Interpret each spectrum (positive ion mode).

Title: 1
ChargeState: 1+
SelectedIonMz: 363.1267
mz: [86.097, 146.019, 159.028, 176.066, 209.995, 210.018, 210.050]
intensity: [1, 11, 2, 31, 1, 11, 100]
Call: Not annotated. RT 18 s.

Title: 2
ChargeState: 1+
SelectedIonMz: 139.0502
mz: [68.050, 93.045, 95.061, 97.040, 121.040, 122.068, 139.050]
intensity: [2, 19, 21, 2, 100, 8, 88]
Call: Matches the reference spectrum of Urocanic acid. Formula C6H6N2O2, ion [M+H]+, structure O=C(O)C=Cc1cnc[nH]1. RT 17 s.
Peaks:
- 68.050 C4H6N+ (C2HNO2 lost)
- 93.045 C5H5N2+ (CH2O2 lost)
- 95.061 C5H7N2+ (CO2 lost)
- 97.040 C4H5N2O+ (C2H2O lost)
- 121.040 C6H5N2O+ (H2O lost)
- 139.050 precursor

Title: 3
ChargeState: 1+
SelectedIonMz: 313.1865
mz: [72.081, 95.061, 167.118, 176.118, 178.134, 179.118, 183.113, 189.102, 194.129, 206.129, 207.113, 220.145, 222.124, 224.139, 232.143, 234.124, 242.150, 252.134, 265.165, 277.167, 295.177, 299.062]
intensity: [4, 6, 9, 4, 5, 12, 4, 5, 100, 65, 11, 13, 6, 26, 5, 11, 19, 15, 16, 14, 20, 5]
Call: Ion C14H25N4O4+, likely [M+H]+ of C14H24N4O4; structure open. Class: Carboxylic acids and derivatives. Estimated probability 0.91. RT 18 s.
Peaks:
- 95.061 C5H7N2+
- 167.118 C9H15N2O+
- 176.118 C10H14N3+
- 178.134 C10H16N3+
- 179.118 C10H15N2O+
- 189.102 C11H13N2O+
- 194.129 C10H16N3O+
- 206.129 C11H16N3O+
- 207.113 C11H15N2O2+
- 220.145 C12H18N3O+ (C2H7NO3 lost)
- 222.124 C11H16N3O2+ (C3H9NO2 lost)
- 224.139 C11H18N3O2+ (C3H7NO2 lost)
- 234.124 C12H16N3O2+ (C2H9NO2 lost)
- 242.150 C11H20N3O3+ (C3H5NO lost)
- 252.134 C12H18N3O3+ (C2H7NO lost)
- 265.165 C13H21N4O2+ (CH4O2 lost)
- 277.167 C14H21N4O2+ (2 H2O lost)
- 295.177 C14H23N4O3+ (H2O lost)

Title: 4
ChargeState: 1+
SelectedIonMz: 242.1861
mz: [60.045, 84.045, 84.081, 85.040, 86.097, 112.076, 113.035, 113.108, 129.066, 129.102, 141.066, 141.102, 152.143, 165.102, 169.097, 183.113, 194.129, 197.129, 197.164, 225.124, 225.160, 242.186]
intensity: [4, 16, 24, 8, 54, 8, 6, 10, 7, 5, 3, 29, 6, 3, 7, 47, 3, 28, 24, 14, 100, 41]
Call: Composition C12H24N3O2+; not identified further. Class: Carboximidic acids and derivatives. Estimated probability 0.94. RT 23 s.
Chance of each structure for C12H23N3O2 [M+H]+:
- 3-(4-aminobutyl)-6-(2-methylpropyl)piperazine-2,5-dione, CC(C)CC1NC(=O)C(CCCCN)NC1=O 0.24
- 3-(4-aminobutyl)-6-[(2S)-butan-2-yl]piperazine-2,5-dione, CCC(C)C1NC(=O)C(CCCCN)NC1=O (in silico) 0.04
- other 0.72
Peaks:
- 60.045 C2H6NO+
- 84.045 C4H6NO+
- 84.081 C5H10N+
- 85.040 C3H5N2O+
- 86.097 C5H12N+
- 112.076 C6H10NO+
- 113.035 C4H5N2O2+
- 113.108 C6H13N2+
- 129.066 C5H9N2O2+
- 129.102 C6H13N2O+
- 141.102 C7H13N2O+
- 152.143 C10H18N+ (C2H6N2O2 lost)
- 169.097 C8H13N2O2+ (C4H11N lost)
- 183.113 C9H15N2O2+ (C3H9N lost)
- 197.129 C10H17N2O2+ (C2H7N lost)
- 197.164 C11H21N2O+ (CH3NO lost)
- 225.160 C12H21N2O2+ (NH3 lost)
- 242.186 precursor

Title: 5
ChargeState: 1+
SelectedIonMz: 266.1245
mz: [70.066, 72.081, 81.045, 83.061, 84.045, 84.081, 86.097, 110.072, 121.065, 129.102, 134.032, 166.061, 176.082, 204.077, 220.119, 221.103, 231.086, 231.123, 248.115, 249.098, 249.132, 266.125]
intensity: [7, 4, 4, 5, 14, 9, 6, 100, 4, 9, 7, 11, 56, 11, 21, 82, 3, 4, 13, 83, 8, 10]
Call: Ion C11H16N5O3+, likely [M+H]+ of C11H15N5O3; structure open. Class: Carboxylic acids and derivatives. Estimated probability 0.91. RT 16 s.
Chance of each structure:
- NC(=O)CCC1NC(=O)C(Cc2cnc[nH]2)NC1=O as [M+H]+ (in silico) 0.19
- glutaminylhistidine, NC(=O)CCC(N)C(=O)NC(Cc1cnc[nH]1)C(=O)O as [M+H-H2O]+ 0.04
- other 0.77
Peaks:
- 70.066 C4H8N+
- 81.045 C4H5N2+
- 83.061 C4H7N2+
- 84.045 C4H6NO+
- 84.081 C5H10N+
- 86.097 C5H12N+
- 110.072 C5H8N3+
- 129.102 C6H13N2O+
- 166.061 C7H8N3O2+
- 176.082 C9H10N3O+ (C2H6N2O2 lost)
- 204.077 C10H10N3O2+ (CH6N2O lost)
- 220.119 C10H14N5O+ (CH2O2 lost)
- 221.103 C10H13N4O2+ (CH3NO lost)
- 248.115 C11H14N5O2+ (H2O lost)
- 249.098 C11H13N4O3+ (NH3 lost)
- 266.125 precursor

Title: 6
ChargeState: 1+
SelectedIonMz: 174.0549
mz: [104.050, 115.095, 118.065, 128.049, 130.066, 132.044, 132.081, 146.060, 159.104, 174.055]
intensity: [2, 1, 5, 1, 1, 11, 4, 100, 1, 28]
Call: Composition C10H8NO2+; not identified further. May be an in-source fragment. Estimated probability 1.00. RT 25 s.
Peaks:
- 118.065 C8H8N+ (C2O2 lost)
- 132.044 C8H6NO+ (C2H2O lost)
- 146.060 C9H8NO+ (CO lost)
- 174.055 precursor

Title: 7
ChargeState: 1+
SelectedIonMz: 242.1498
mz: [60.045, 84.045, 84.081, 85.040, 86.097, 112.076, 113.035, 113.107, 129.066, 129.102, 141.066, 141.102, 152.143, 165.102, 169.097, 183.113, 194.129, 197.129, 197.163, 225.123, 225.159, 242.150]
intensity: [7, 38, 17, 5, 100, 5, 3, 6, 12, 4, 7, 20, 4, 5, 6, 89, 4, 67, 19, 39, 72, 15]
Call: Composition C11H20N3O3+; not identified further. Estimated probability 0.99. RT 25 s.
Peaks:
- 60.045 C2H6NO+
- 84.045 C4H6NO+
- 84.081 C5H10N+
- 85.040 C3H5N2O+
- 86.097 C5H12N+
- 112.076 C6H10NO+
- 113.107 C6H13N2+
- 129.066 C5H9N2O2+
- 129.102 C6H13N2O+
- 141.066 C6H9N2O2+
- 141.102 C7H13N2O+
- 165.102 C9H13N2O+ (C2H7NO2 lost)
- 169.097 C8H13N2O2+ (C3H7NO lost)
- 183.113 C9H15N2O2+ (C2H5NO lost)
- 194.129 C10H16N3O+ (CH4O2 lost)
- 197.129 C10H17N2O2+ (CH3NO lost)
- 225.123 C11H17N2O3+ (NH3 lost)
- 242.150 precursor

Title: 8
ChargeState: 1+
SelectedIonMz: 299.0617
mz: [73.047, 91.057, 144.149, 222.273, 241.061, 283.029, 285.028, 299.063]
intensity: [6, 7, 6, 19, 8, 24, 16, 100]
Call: No confident match or formula. RT 20 s.

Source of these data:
The study covers: Botrytis cinerea, Bacillus subtilis
Mass spectrometer: Q Exactive HF
Study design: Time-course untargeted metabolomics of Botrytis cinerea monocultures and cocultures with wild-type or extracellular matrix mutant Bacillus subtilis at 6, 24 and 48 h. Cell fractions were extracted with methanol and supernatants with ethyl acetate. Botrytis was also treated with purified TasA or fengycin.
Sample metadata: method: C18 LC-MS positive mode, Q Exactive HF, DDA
Project: Botrytis-Bacillus - Interaction
